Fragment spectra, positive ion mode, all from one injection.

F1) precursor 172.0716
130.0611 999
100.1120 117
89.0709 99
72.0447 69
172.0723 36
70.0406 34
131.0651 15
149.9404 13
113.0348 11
Ion C6H10N3O3+, likely [M+H]+ of C6H9N3O3; structure open. (p = 0.91). Observed at 374 s.
Peak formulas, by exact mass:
- 172.0723 precursor
- 130.0611 C4H8N3O2+ loss of C2H2O
- 89.0709 C3H9N2O+ loss of C3HNO2
- 72.0447 C3H6NO+ loss of C3H4N2O2
Structure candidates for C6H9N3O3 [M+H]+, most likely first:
- 1-[2-(nitromethylidene)imidazolidin-1-yl]ethanone, CC(=O)N1CCNC1=C[N+](=O)[O-] 0.11
- other 0.89

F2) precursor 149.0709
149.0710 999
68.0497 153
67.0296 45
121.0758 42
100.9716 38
Ion formula C8H9N2O+; adduct and structure open. (p = 0.97). Observed at 378 s.
Peak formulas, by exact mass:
- 149.0710 precursor
- 121.0758 C7H9N2+ loss of CO
- 68.0497 C4H6N+ loss of C4H3NO
- 67.0296 C3H3N2+ loss of C5H6O

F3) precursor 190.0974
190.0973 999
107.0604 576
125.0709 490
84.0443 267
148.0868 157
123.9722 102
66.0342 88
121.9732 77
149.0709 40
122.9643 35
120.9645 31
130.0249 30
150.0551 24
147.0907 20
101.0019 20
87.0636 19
Ion C10H12N3O+, likely [M+H]+ of C10H11N3O; structure open. (p = 0.92). Observed at 379 s.
Peak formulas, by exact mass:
- 190.0973 precursor
- 149.0709 C8H9N2O+ loss of C2H3N
- 148.0868 C8H10N3+ loss of C2H2O
- 125.0709 C6H9N2O+ loss of C4H3N
- 107.0604 C6H7N2+ loss of C4H5NO
- 84.0443 C4H6NO+ loss of C6H6N2
- 66.0342 C4H4N+ loss of C6H8N2O
Structure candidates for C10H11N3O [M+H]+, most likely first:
- Cc1cc(C)n2c(=O)cc(C)nc2n1 (in silico) 0.20
- other 0.80

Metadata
Source given for the study: environmental samples
Instrument: Q Exactive
Preparation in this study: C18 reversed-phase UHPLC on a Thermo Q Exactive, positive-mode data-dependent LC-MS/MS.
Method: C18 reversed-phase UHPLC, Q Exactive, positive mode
Title: EMP 500 Metabolomics
Repository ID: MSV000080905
